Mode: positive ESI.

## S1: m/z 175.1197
175.1193=999 (precursor);
70.0656=826 (C4H8N+ loss of C2H7N3O2);
116.0708=641 (C5H10NO2+ from *CCCC(N)C(=O)O);
60.0562=606;
72.0812=344 (C4H10N+ loss of C2H5N3O2);
130.0977=231 (C5H12N3O+ loss of CH3NO);
158.0927=227 (C6H12N3O2+ loss of NH3);
112.0759=126;
129.1024=80;
112.0871=71 (C5H10N3+ loss of CH5NO2)
Assignment: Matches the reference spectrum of Arginine. Formula C6H14N4O2, ion [M+H]+, structure C(N)(CCCNC(=N)N)C(=O)O. Elutes at 0.7 min.

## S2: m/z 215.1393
116.0708=999 (C5H10NO2+ from *N1CCCC1C(=O)O);
72.0812=504 (C4H10N+ valine immonium);
215.1396=157 (precursor);
70.0655=94 (C4H8N+ pyrrolinium (proline/pyrrolidine immonium));
55.0549=26 (C4H7+ loss of C6H12N2O3);
86.0966=26 (C5H12N+ loss of C5H7NO3)
Assignment: Valylproline, C10H18N2O3, [M+H]+, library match (level 2). SMILES CC(C)C(N)C(=O)N1CCCC1C(=O)O. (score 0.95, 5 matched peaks). Elutes at 1.2 min.

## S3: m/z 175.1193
175.1192=999 (precursor);
70.0655=753 (C4H8N+ loss of C2H7N3O2);
60.0562=640;
116.0707=616 (C5H10NO2+ from *CCCC(N)C(=O)O);
130.0976=229 (C5H12N3O+ loss of CH3NO);
158.0927=226 (C6H12N3O2+ loss of NH3);
112.0870=68 (C5H10N3+ loss of CH5NO2);
72.0812=51 (C4H10N+ loss of C2H5N3O2);
157.1087=47 (C6H13N4O+ loss of H2O);
115.0867=22 (C5H11N2O+ loss of CH4N2O)
Assignment: Arginine, C6H14N4O2, [M+H]+, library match (level 2). SMILES N=C(N)NCCCC(N)C(=O)O. Elutes at 0.6 min.

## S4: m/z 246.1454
166.0866=999 (C9H12NO2+ loss of CH8N2O2);
212.0920=956;
141.1024=683 (C7H13N2O+ loss of C3H7NO3);
87.0555=653 (C3H7N2O+ loss of C7H13NO3);
187.1080=647 (C8H15N2O3+ loss of C2H5NO);
86.0967=559 (C5H12N+ loss of C5H8N2O4);
229.1187=481 (C10H17N2O4+ loss of NH3);
200.1399=308 (C9H18N3O2+ loss of CH2O2);
132.1021=299 (C6H14NO2+ loss of C4H6N2O2);
143.1181=253 (C7H15N2O+ loss of C3H5NO3)
Assignment: Likely formula C10H19N3O4 ([M+H]+, ion C10H20N3O4+). Estimated probability 0.99. Elutes at 1.0 min.
Possible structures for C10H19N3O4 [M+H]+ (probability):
- Asparaginyl-Isoleucine, CCC(C)C(NC(=O)C(N)CC(N)=O)C(=O)O 0.18
- Asn-Leu, CC(C)CC(NC(=O)C(N)CC(N)=O)C(=O)O 0.04
- not listed 0.78

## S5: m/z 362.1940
86.0967=999 (C5H12N+);
201.1237=464 (C9H17N2O3+ loss of C6H11NO4);
215.1395=437 (C10H19N2O3+ loss of C5H9NO4);
243.1343=298 (C11H19N2O4+ loss of C4H9NO3);
231.0979=187 (C9H15N2O5+ loss of C6H13NO2);
120.0657=165 (C4H10NO3+);
102.0550=108 (C4H8NO2+);
213.0873=101 (C9H13N2O4+ loss of C6H15NO3);
187.1442=93 (C9H19N2O2+ loss of C6H9NO5);
132.1022=91 (C6H14NO2+)
Assignment: Likely formula C15H27N3O7 ([M+H]+, ion C15H28N3O7+). Estimated probability 0.95. Elutes at 1.1 min.
Possible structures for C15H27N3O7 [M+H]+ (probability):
- Ile-Glu-Thr, CCC(C)C(N)C(=O)NC(CCC(=O)O)C(=O)NC(C(=O)O)C(C)O 0.25
- Leu-Glu-Thr, CC(C)CC(N)C(=O)NC(CCC(=O)O)C(=O)NC(C(=O)O)C(C)O 0.05
- not listed 0.70

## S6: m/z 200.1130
69.0340=999 (C4H5O+ loss of C2H13NO5);
147.0655=424 (C6H11O4+ loss of 2 H2O + NH3);
129.0548=385 (C6H9O3+ loss of H9NO3);
131.0192=284;
165.0760=261 (C6H13O5+ loss of H2O + NH3);
111.0442=244 (C6H7O2+ loss of H11NO4);
99.0442=237 (C5H7O2+ loss of CH11NO4);
183.0868=202 (C6H15O6+ loss of NH3);
177.0247=196;
83.0495=170 (C5H7O+ loss of CH11NO5)
Assignment: Ion formula C6H18NO6+; adduct and structure open. Estimated probability 1.00. Elutes at 0.8 min.

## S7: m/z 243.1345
86.0967=999 (C5H12N+ loss of C6H7NO4);
132.1021=782 (C6H14NO2+ loss of C5H5NO2);
197.1288=699 (C10H17N2O2+ loss of CH2O2);
84.0447=688 (C4H6NO+ loss of C7H13NO3);
243.1344=184 (precursor);
129.0661=72 (C5H9N2O2+ loss of C6H10O2);
141.0660=66;
225.1238=29 (C11H17N2O3+ loss of H2O);
70.0656=17 (C4H8N+ loss of C7H11NO4);
113.0715=16
Assignment: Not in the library, but it fragments like Pyroglutamylvaline (CC(C)C(NC(=O)C1CCC(=O)N1)C(=O)O) offset by +14.0157 = +CH2. Ion C11H19N2O4+, neutral C11H18N2O4. Suggests one more CH2 (methylated form or homolog). The formula is firmer than the structure. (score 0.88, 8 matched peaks) Co-elutes with S5, which gives this ion as a fragment: possibly formed in the source. Elutes at 1.1 min.

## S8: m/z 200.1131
69.0340=999 (C4H5O+ loss of C2H13NO5);
147.0654=412 (C6H11O4+ loss of 2 H2O + NH3);
129.0548=352 (C6H9O3+ loss of H9NO3);
165.0761=251 (C6H13O5+ loss of H2O + NH3);
111.0443=233 (C6H7O2+ loss of H11NO4);
183.0867=215 (C6H15O6+ loss of NH3);
99.0443=196 (C5H7O2+ loss of CH11NO4);
83.0494=167 (C5H7O+ loss of CH11NO5);
85.0287=146 (C4H5O2+ loss of C2H13NO4);
87.0443=116 (C4H7O2+ loss of C2H11NO4)
Assignment: C6H14O6, [M+NH4]+: Mannitol or an isomer (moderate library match). OC(CO)C(O)C(O)C(O)CO Stereochemistry is not determined. Elutes at 0.7 min.

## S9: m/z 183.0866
69.0339=999 (C4H5O+ loss of C2H10O5);
83.0494=229 (C5H7O+ loss of CH8O5);
85.0286=194 (C4H5O2+ loss of C2H10O4);
99.0442=171 (C5H7O2+ loss of CH8O4);
111.0442=165 (C6H7O2+ loss of H8O4);
129.0547=141 (C6H9O3+ loss of 3 H2O);
61.0289=128 (C2H5O2+ loss of C4H10O4);
147.0654=120 (C6H11O4+ loss of 2 H2O);
57.0341=117 (C3H5O+ loss of C3H10O5);
87.0443=109 (C4H7O2+ loss of C2H8O4)
Assignment: [M+H]+ of C6H14O6. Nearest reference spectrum Mannitol, OCC(O)C(O)C(O)C(O)CO; the fit is partial, so an isomer is as likely. Co-elutes with S6, which gives this ion as a fragment: possibly formed in the source. Elutes at 0.8 min.

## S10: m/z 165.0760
69.0339=999 (C4H5O+ loss of C2H8O4);
85.0286=370 (C4H5O2+ loss of C2H8O3);
83.0494=315 (C5H7O+ loss of CH6O4);
165.0760=254 (precursor);
99.0442=250 (C5H7O2+ loss of CH6O3);
111.0442=238 (C6H7O2+ loss of 3 H2O);
57.0341=214 (C3H5O+ loss of C3H8O4);
147.0653=211 (C6H11O4+ loss of H2O);
129.0548=198 (C6H9O3+ loss of 2 H2O);
61.0289=168 (C2H5O2+ loss of C4H8O3)
Assignment: Ion formula C6H13O5+; adduct and structure open. Class: Organooxygen compounds. May be an in-source fragment. Estimated probability 1.00. Elutes at 0.8 min.

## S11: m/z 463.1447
183.0866=999 (C6H15O6+);
147.0653=383 (C6H11O4+);
165.0760=349 (C6H13O5+);
69.0339=342 (C4H5O+);
129.0550=211 (C6H9O3+);
99.0445=111 (C5H7O2+);
111.0440=84 (C6H7O2+);
85.0286=45 (C4H5O2+);
83.0493=43 (C5H7O+);
87.0444=41 (C4H7O2+)
Assignment: Precursor ion composition C19H27O13+; no structure assigned. Elutes at 0.8 min.

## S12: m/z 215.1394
116.0708=999 (C5H10NO2+ from *N1CCCC1C(=O)O);
72.0812=486 (C4H10N+ valine immonium);
215.1398=145 (precursor);
70.0655=96 (C4H8N+ pyrrolinium (proline/pyrrolidine immonium));
86.0967=57 (C5H12N+ loss of C5H7NO3);
55.0549=27 (C4H7+ loss of C6H12N2O3);
84.0446=22 (C4H6NO+ loss of C6H13NO2);
169.1339=14;
132.1021=13
Assignment: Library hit: Valylproline; C10H18N2O3; [M+H]+; CC(C)C(N)C(=O)N1CCCC1C(=O)O. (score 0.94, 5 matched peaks). Elutes at 1.1 min.

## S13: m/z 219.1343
132.1021=999 (C6H14NO2+ loss of C3H5NO2);
60.0449=988 (C2H6NO+ loss of C7H13NO3);
86.0966=614 (C5H12N+ loss of C4H7NO4);
173.1287=614 (C8H17N2O2+ loss of CH2O2);
219.1343=271 (precursor);
201.1236=114 (C9H17N2O3+ loss of H2O);
87.0555=58 (C3H7N2O+ loss of C6H12O3);
128.1072=33 (C7H14NO+ loss of C2H5NO3);
172.9530=14
Assignment: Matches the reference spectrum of Serylleucine. Formula C9H18N2O4, ion [M+H]+, structure NC(CO)C(=O)NC(CC(C)C)C(=O)O. Stereochemistry is not determined. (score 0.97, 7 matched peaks). Elutes at 1.0 min.

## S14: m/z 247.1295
132.1021=999 (C6H14NO2+ loss of C4H5NO3);
86.0967=996 (C5H12N+ loss of C5H7NO5);
201.1236=831 (C9H17N2O3+ loss of CH2O2);
88.0395=655 (C3H6NO2+ loss of C7H13NO3);
166.0865=360 (C9H12NO2+ loss of CH7NO3);
141.1024=355 (C7H13N2O+ loss of C3H6O4);
212.0920=321 (C10H14NO4+ loss of H2O + NH3);
247.1301=257 (precursor);
187.1080=255 (C8H15N2O3+ loss of C2H4O2);
116.0708=177 (C5H10NO2+ loss of C5H9NO3)
Assignment: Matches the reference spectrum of aspartylleucine. Formula C10H18N2O5, ion [M+H]+, structure CC(C)CC(NC(=O)C(N)CC(=O)O)C(=O)O. Stereochemistry is not determined. Elutes at 1.1 min.

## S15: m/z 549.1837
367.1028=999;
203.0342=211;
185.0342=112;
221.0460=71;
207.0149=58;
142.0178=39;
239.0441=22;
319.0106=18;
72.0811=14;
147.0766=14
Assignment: Unassigned. Elutes at 0.7 min.

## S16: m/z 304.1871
86.0966=999 (C5H12N+);
187.1443=651 (C9H19N2O2+ loss of C4H7NO3);
143.1181=421 (C7H15N2O+ loss of C6H11NO4);
201.1236=386 (C9H17N2O3+ loss of C4H9NO2);
157.1338=340 (C8H17N2O+ loss of C5H9NO4);
215.1393=171 (C10H19N2O3+ loss of C3H7NO2);
185.1286=158 (C9H17N2O2+ loss of C4H9NO3);
185.0925=131 (C8H13N2O3+ loss of C5H13NO2);
171.1131=111 (C8H15N2O2+ loss of C5H11NO3);
159.1131=105 (C7H15N2O2+ loss of C6H11NO3)
Assignment: Likely formula C13H25N3O5 ([M+H]+, ion C13H26N3O5+). Class: Polypeptides. Estimated probability 0.98. Elutes at 1.0 min.

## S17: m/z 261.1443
197.1288=999 (C10H17N2O2+ loss of CH2O2 + H2O);
243.1342=811 (C11H19N2O4+ loss of H2O);
132.1021=796 (C6H14NO2+ loss of C5H7NO3);
86.0967=732 (C5H12N+ loss of C6H9NO5);
84.0447=581 (C4H6NO+ loss of C7H15NO4);
102.0551=154 (C4H8NO2+ loss of C7H13NO3);
129.0660=124 (C5H9N2O2+ loss of C6H12O3);
225.1239=82 (C11H17N2O3+ loss of 2 H2O);
141.0660=60 (C6H9N2O2+ loss of C5H12O3);
244.1381=17
Assignment: Likely formula C11H20N2O5 ([M+H]+, ion C11H21N2O5+). Class: Carboxylic acids and derivatives. Estimated probability 0.98. Elutes at 1.1 min.
Possible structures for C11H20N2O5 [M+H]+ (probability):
- glutamylisoleucine, CCC(C)C(NC(=O)C(N)CCC(=O)O)C(=O)O 0.43
- Glu-Leu, CC(C)CC(NC(=O)C(N)CCC(=O)O)C(=O)O 0.03
- gamma-Glu-Ile, CCC(C)C(NC(=O)CCC(N)C(=O)O)C(=O)O 0.03
- not listed 0.51

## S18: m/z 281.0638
69.0340=999 (C4H5O+);
183.0867=532 (C6H15O6+ loss of H3PO4);
147.0655=501 (C6H11O4+ loss of H7O6P);
129.0549=445 (C6H9O3+ loss of H9O7P);
165.0762=440;
111.0444=260 (C6H7O2+ loss of H11O8P);
99.0443=238 (C5H7O2+ loss of CH11O8P);
83.0493=180 (C5H7O+ loss of CH11O9P);
85.0285=125 (C4H5O2+ loss of C2H13O8P);
87.0443=122 (C4H7O2+ loss of C2H11O8P)
Assignment: Precursor ion composition C6H18O10P+; no structure assigned. Elutes at 0.8 min.

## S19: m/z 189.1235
86.0967=999 (C5H12N+ loss of C3H5NO3);
132.1021=294 (C6H14NO2+ loss of C2H3NO);
143.1181=245 (C7H15N2O+ loss of CH2O2);
189.1231=41 (precursor);
72.0812=31;
75.0556=26;
130.0500=11
Assignment: Likely formula C8H16N2O3 ([M+H]+, ion C8H17N2O3+). Estimated probability 0.98. Elutes at 0.9 min.
Possible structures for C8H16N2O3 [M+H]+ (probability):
- Gly-Ile, CCC(C)C(NC(=O)CN)C(=O)O 0.16
- Gly-Leu, CC(C)CC(NC(=O)CN)C(=O)O 0.12
- not listed 0.72

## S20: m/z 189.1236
86.0967=999 (C5H12N+ loss of C3H5NO3);
132.1022=768 (C6H14NO2+ loss of C2H3NO);
143.1182=494 (C7H15N2O+ loss of CH2O2);
189.1235=59 (precursor);
72.0813=31;
171.1131=14;
88.9528=10
Assignment: Likely formula C8H16N2O3 ([M+H]+, ion C8H17N2O3+). Class: Carboxylic acids and derivatives. Estimated probability 0.98. Elutes at 1.1 min.
Possible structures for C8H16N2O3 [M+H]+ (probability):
- Gly-Ile, CCC(C)C(NC(=O)CN)C(=O)O 0.16
- Gly-Leu, CC(C)CC(NC(=O)CN)C(=O)O 0.12
- not listed 0.72

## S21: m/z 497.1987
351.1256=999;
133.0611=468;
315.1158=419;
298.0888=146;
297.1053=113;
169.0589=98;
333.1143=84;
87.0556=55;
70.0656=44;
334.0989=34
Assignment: Not annotated. Elutes at 0.7 min.

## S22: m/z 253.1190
166.0866=999 (C9H12NO2+ from *NC(Cc1ccccc1)C(=O)O);
120.0810=671 (C8H10N+ phenylalanine immonium);
60.0450=530 (C2H6NO+ loss of C10H11NO3);
207.1131=302 (C11H15N2O2+ loss of CH2O2);
253.1186=219 (precursor);
235.1077=61 (C12H15N2O3+ loss of H2O);
87.0555=36 (C3H7N2O+ loss of C9H10O3);
162.0910=33 (C10H12NO+ loss of C2H5NO3);
189.0070=22;
70.0657=19 (C4H8N+ loss of C8H9NO4)
Assignment: [M+H]+, C12H16N2O4, NC(CO)C(=O)NC(Cc1ccccc1)C(=O)O, Ser-phe [level 2]. Elutes at 1.2 min.

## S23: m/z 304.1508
86.0967=999 (C5H12N+);
143.1181=665 (C7H15N2O+ loss of C5H7NO5);
187.1080=415 (C8H15N2O3+ loss of C4H7NO3);
185.0923=411 (C8H13N2O3+ loss of C4H9NO3);
159.0767=276 (C6H11N2O3+ loss of C6H11NO3);
72.0812=267 (C4H10N+);
286.1399=230 (C12H20N3O5+ loss of H2O);
201.1238=216 (C9H17N2O3+ loss of C3H5NO3);
187.0719=206 (C7H11N2O4+ loss of C5H11NO2);
187.1443=202 (C9H19N2O2+ loss of C3H3NO4)
Assignment: Likely formula C12H21N3O6 ([M+H]+, ion C12H22N3O6+). Estimated probability 1.00. Elutes at 0.9 min.

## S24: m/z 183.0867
69.0340=999 (C4H5O+ loss of C2H10O5);
83.0494=238 (C5H7O+ loss of CH8O5);
85.0287=200 (C4H5O2+ loss of C2H10O4);
99.0442=170 (C5H7O2+ loss of CH8O4);
111.0442=168 (C6H7O2+ loss of H8O4);
129.0548=141 (C6H9O3+ loss of 3 H2O);
61.0290=121 (C2H5O2+ loss of C4H10O4);
147.0654=117 (C6H11O4+ loss of 2 H2O);
57.0341=110 (C3H5O+ loss of C3H10O5);
113.9639=102
Assignment: [M+H]+ of C6H14O6. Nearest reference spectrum Mannitol, OCC(O)C(O)C(O)C(O)CO; the fit is partial, so an isomer is as likely. Elutes at 1.0 min.

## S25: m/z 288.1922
86.0967=999 (C5H12N+);
72.0812=874 (C4H10N+);
185.1652=863 (C10H21N2O+ loss of C3H5NO3);
213.1602=347 (C11H21N2O2+ loss of C2H5NO2);
143.1182=273 (C7H15N2O+ loss of C6H11NO3);
189.1237=131 (C8H17N2O3+ loss of C5H9NO);
175.1074=102 (C7H15N2O3+ loss of C6H11NO);
171.1132=86 (C8H15N2O2+ loss of C5H11NO2);
70.0657=45 (C4H8N+);
55.0548=37
Assignment: Likely formula C13H25N3O4 ([M+H]+, ion C13H26N3O4+). Class: Polypeptides. Estimated probability 0.98. Elutes at 1.1 min.
Possible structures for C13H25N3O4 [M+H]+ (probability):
- Ile-Val-Gly, CCC(C)C(N)C(=O)NC(C(=O)NCC(=O)O)C(C)C 0.43
- Val-Ile-Gly, CCC(C)C(NC(=O)C(N)C(C)C)C(=O)NCC(=O)O 0.04
- not listed 0.53

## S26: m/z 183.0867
69.0339=999 (C4H5O+ loss of C2H10O5);
83.0494=245 (C5H7O+ loss of CH8O5);
85.0286=210 (C4H5O2+ loss of C2H10O4);
99.0442=175 (C5H7O2+ loss of CH8O4);
111.0442=172 (C6H7O2+ loss of H8O4);
129.0548=136 (C6H9O3+ loss of 3 H2O);
61.0289=120 (C2H5O2+ loss of C4H10O4);
57.0341=113 (C3H5O+ loss of C3H10O5);
87.0443=113 (C4H7O2+ loss of C2H8O4);
147.0654=109 (C6H11O4+ loss of 2 H2O)
Assignment: Formula C6H14O6, ion [M+H]+. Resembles Mannitol (OC(CO)C(O)C(O)C(O)CO) but not peak for peak; possibly an isomer. Elutes at 0.7 min.

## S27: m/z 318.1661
201.1237=999 (C9H17N2O3+ loss of C4H7NO3);
86.0967=686 (C5H12N+);
159.0768=275 (C6H11N2O3+ loss of C7H13NO3);
141.0661=266 (C6H9N2O2+ loss of C7H15NO4);
132.1022=262 (C6H14NO2+ loss of C7H10N2O4);
173.1289=251 (C8H17N2O2+ loss of C5H7NO4);
187.0718=217 (C7H11N2O4+ loss of C6H13NO2);
229.1188=139 (C10H17N2O4+ loss of C3H7NO2);
84.0447=86 (C4H6NO+);
102.0551=84 (C4H8NO2+)
Assignment: Likely formula C13H23N3O6 ([M+H]+, ion C13H24N3O6+). Estimated probability 0.95. Elutes at 1.1 min.
Possible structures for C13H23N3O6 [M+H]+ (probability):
- Glu-Gly-Ile, CCC(C)C(NC(=O)CNC(=O)C(N)CCC(=O)O)C(=O)O 0.09
- Glu-Gly-Leu, CC(C)CC(NC(=O)CNC(=O)C(N)CCC(=O)O)C(=O)O 0.04
- Gly-Glu-Ile, CCC(C)C(NC(=O)C(CCC(=O)O)NC(=O)CN)C(=O)O 0.04
- Gly-Glu-Leu, CC(C)CC(NC(=O)C(CCC(=O)O)NC(=O)CN)C(=O)O 0.03
- not listed 0.80

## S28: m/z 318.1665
86.0967=999 (C5H12N+);
185.1651=391 (C10H21N2O+ loss of C3H3NO5);
143.1181=287 (C7H15N2O+ loss of C6H9NO5);
72.0812=241 (C4H10N+);
201.1238=210 (C9H17N2O3+ loss of C4H7NO3);
197.1288=200 (C10H17N2O2+ loss of C3H7NO4);
213.1600=165 (C11H21N2O2+ loss of C2H3NO4);
148.0606=145 (C5H10NO4+ loss of C8H14N2O2);
157.1339=139 (C8H17N2O+ loss of C5H7NO5);
132.1021=82 (C6H14NO2+ loss of C7H10N2O4)
Assignment: Likely formula C13H23N3O6 ([M+H]+, ion C13H24N3O6+). Estimated probability 0.97. Elutes at 1.0 min.

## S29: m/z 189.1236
86.0966=999 (C5H12N+ loss of C3H5NO3);
132.1021=748 (C6H14NO2+ loss of C2H3NO);
143.1181=608 (C7H15N2O+ loss of CH2O2);
75.0556=57 (C2H7N2O+ loss of C6H10O2);
189.1234=55 (precursor);
171.1128=16
Assignment: Likely formula C8H16N2O3 ([M+H]+, ion C8H17N2O3+). Class: Carboxylic acids and derivatives. Estimated probability 0.98. Elutes at 1.0 min.
Possible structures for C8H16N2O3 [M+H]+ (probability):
- Gly-Ile, CCC(C)C(NC(=O)CN)C(=O)O 0.16
- Gly-Leu, CC(C)CC(NC(=O)CN)C(=O)O 0.12
- not listed 0.72

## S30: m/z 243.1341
86.0967=999 (C5H12N+ loss of C6H7NO4);
197.1288=745 (C10H17N2O2+ loss of CH2O2);
84.0447=720 (C4H6NO+ loss of C7H13NO3);
132.1021=680 (C6H14NO2+ loss of C5H5NO2);
243.1345=161 (precursor);
129.0660=131 (C5H9N2O2+ loss of C6H10O2);
141.0665=43;
69.0703=40 (C5H9+ loss of C6H10N2O4);
225.1243=40 (C11H17N2O3+ loss of H2O);
129.1025=39
Assignment: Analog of Pyroglutamylvaline (CC(C)C(NC(=O)C1CCC(=O)N1)C(=O)O); mass difference +14.0157, +CH2. Formula C11H18N2O4, [M+H]+. Most simply one more CH2 (methylated form or homolog), position undetermined. The scaffold is a hypothesis. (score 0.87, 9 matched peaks). Elutes at 0.9 min.

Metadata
Acquired on: Q Exactive
Method: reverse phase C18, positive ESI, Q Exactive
Extract: methanol-water 1:1
Material: Lettuce
Dataset: Burger ingredients common human diet
